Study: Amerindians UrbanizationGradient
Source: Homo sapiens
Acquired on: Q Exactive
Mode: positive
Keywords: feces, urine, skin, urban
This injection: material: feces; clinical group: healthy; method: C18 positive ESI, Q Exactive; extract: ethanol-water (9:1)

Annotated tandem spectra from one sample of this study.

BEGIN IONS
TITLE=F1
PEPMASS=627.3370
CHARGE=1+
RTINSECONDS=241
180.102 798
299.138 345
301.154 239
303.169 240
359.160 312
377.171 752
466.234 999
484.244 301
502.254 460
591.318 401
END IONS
C33H47N4O8+; most likely C33H46N4O8 as [M+H]+. No structure assigned. Likely class: Tetrapyrroles and derivatives.
Fragment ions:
- m/z 180.102 C10H14NO2+
- m/z 299.138 C17H19N2O3+
- m/z 301.154 C17H21N2O3+
- m/z 303.169 C17H23N2O3+
- m/z 359.160 C19H23N2O5+
- m/z 377.171 C19H25N2O6+
- m/z 466.234 C26H32N3O5+
- m/z 484.244 C26H34N3O6+
- m/z 502.254 C26H36N3O7+
- m/z 591.318 C33H43N4O6+ (2 H2O lost)

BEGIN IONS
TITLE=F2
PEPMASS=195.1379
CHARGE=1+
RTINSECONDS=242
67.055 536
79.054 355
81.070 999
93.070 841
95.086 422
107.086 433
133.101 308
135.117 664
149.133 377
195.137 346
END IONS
The ion is C12H19O2+.
Fragment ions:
- m/z 67.055 C5H7+
- m/z 79.054 C6H7+
- m/z 81.070 C6H9+
- m/z 93.070 C7H9+
- m/z 95.086 C7H11+
- m/z 107.086 C8H11+ (C4H8O2 lost)
- m/z 149.133 C11H17+ (CH2O2 lost)
- m/z 195.137 C12H19O2+ precursor

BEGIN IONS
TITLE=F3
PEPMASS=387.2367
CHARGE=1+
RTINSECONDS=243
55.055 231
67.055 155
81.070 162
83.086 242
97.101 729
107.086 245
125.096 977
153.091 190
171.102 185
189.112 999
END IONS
The ion is C20H35O7+.
Fragment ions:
- m/z 55.055 C4H7+
- m/z 67.055 C5H7+
- m/z 81.070 C6H9+
- m/z 83.086 C6H11+
- m/z 97.101 C7H13+
- m/z 107.086 C8H11+
- m/z 125.096 C8H13O+
- m/z 153.091 C9H13O2+
- m/z 171.102 C9H15O3+
- m/z 189.112 C9H17O4+

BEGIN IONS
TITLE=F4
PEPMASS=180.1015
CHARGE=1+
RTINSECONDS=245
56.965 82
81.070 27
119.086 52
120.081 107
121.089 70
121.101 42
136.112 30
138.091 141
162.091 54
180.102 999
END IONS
The ion is C10H14NO2+.
Fragment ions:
- m/z 81.070 C6H9+ (C4H5NO2 lost)
- m/z 119.086 C9H11+ (CH3NO2 lost)
- m/z 120.081 C8H10N+ (C2H4O2 lost)
- m/z 136.112 C9H14N+ (CO2 lost)
- m/z 138.091 C8H12NO+ (C2H2O lost)
- m/z 162.091 C10H12NO+ (H2O lost)
- m/z 180.102 C10H14NO2+ precursor

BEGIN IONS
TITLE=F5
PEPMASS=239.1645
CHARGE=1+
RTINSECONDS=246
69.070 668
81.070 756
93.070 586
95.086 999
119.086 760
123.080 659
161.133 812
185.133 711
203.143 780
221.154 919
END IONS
The ion is C14H23O3+.
Fragment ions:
- m/z 69.070 C5H9+
- m/z 81.070 C6H9+
- m/z 93.070 C7H9+
- m/z 95.086 C7H11+
- m/z 119.086 C9H11+
- m/z 123.080 C8H11O+
- m/z 161.133 C12H17+ (C2H6O3 lost)
- m/z 185.133 C14H17+ (3 H2O lost)
- m/z 203.143 C14H19O+ (2 H2O lost)
- m/z 221.154 C14H21O2+ (H2O lost)

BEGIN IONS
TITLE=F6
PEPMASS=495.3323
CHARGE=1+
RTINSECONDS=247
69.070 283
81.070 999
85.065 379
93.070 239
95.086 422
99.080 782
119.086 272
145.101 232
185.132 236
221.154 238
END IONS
Level 3: related to the [M+H]+ ion of a known compound, CC(CC(O)C(C)(O)C1CCC2(O)C3=CC(=O)C4CC(O)C(O)CC4(C)C3CCC12C)C(C)(O)CO, with -O (-15.9949 Da). So [M+H]+ of C28H46O7. The formula is firmer than the structure.
Fragment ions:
- m/z 69.070 C5H9+
- m/z 81.070 C6H9+
- m/z 85.065 C5H9O+
- m/z 93.070 C7H9+
- m/z 95.086 C7H11+
- m/z 99.080 C6H11O+
- m/z 119.086 C9H11+
- m/z 145.101 C11H13+

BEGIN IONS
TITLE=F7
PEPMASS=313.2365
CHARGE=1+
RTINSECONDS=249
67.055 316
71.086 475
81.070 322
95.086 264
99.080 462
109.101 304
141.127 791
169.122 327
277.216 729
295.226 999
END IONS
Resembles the [M+H]+ spectrum of FA 18:2;O (m/z 297.2424); the precursor differs by +O. That gives C18H32O4 ([M+H]+). Likely change: an extra oxygen (hydroxylated or oxidized form). The link is tentative.
Fragment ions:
- m/z 67.055 C5H7+
- m/z 71.086 C5H11+
- m/z 81.070 C6H9+
- m/z 95.086 C7H11+
- m/z 99.080 C6H11O+
- m/z 109.101 C8H13+
- m/z 169.122 C10H17O2+
- m/z 277.216 C18H29O2+ (2 H2O lost)
- m/z 295.226 C18H31O3+ (H2O lost)

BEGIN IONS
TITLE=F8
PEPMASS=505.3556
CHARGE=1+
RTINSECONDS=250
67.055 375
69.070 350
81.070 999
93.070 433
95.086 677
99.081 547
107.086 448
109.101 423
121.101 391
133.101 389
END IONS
The ion is C30H49O6+.
Fragment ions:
- m/z 67.055 C5H7+
- m/z 69.070 C5H9+
- m/z 81.070 C6H9+
- m/z 93.070 C7H9+
- m/z 95.086 C7H11+
- m/z 99.081 C6H11O+
- m/z 107.086 C8H11+
- m/z 109.101 C8H13+

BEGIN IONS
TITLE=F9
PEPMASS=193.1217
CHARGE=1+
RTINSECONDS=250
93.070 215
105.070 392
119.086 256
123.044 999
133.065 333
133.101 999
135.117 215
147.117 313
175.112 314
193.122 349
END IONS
The ion is C12H17O2+.
Fragment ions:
- m/z 93.070 C7H9+
- m/z 105.070 C8H9+ (C4H8O2 lost)
- m/z 119.086 C9H11+ (C3H6O2 lost)
- m/z 123.044 C7H7O2+ (C5H10 lost)
- m/z 133.065 C9H9O+ (C3H8O lost)
- m/z 147.117 C11H15+ (CH2O2 lost)
- m/z 175.112 C12H15O+ (H2O lost)
- m/z 193.122 C12H17O2+ precursor

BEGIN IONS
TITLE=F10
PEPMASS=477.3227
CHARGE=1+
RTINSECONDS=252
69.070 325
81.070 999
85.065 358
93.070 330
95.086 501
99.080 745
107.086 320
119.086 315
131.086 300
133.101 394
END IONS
Tentative composition C28H45O6+. Another ion of the same compound would help confirm this.
Fragment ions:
- m/z 69.070 C5H9+
- m/z 81.070 C6H9+
- m/z 85.065 C5H9O+
- m/z 93.070 C7H9+
- m/z 95.086 C7H11+
- m/z 99.080 C6H11O+
- m/z 107.086 C8H11+
- m/z 119.086 C9H11+
- m/z 131.086 C10H11+

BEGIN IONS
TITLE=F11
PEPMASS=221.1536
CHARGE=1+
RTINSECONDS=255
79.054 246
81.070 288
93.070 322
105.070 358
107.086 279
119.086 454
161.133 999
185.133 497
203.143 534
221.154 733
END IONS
The ion is C14H21O2+.
Fragment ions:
- m/z 79.054 C6H7+
- m/z 81.070 C6H9+
- m/z 93.070 C7H9+
- m/z 105.070 C8H9+
- m/z 107.086 C8H11+
- m/z 119.086 C9H11+
- m/z 161.133 C12H17+ (C2H4O2 lost)
- m/z 185.133 C14H17+ (2 H2O lost)
- m/z 203.143 C14H19O+ (H2O lost)
- m/z 221.154 C14H21O2+ precursor

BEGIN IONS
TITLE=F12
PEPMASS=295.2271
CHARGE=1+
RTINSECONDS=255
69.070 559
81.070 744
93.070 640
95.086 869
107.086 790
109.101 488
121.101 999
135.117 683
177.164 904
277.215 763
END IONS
C18H31O3+; most likely C18H30O3 as [M+H]+. No structure assigned.
Fragment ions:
- m/z 69.070 C5H9+
- m/z 81.070 C6H9+
- m/z 93.070 C7H9+
- m/z 95.086 C7H11+
- m/z 107.086 C8H11+
- m/z 109.101 C8H13+
- m/z 177.164 C13H21+
- m/z 277.215 C18H29O2+ (H2O lost)
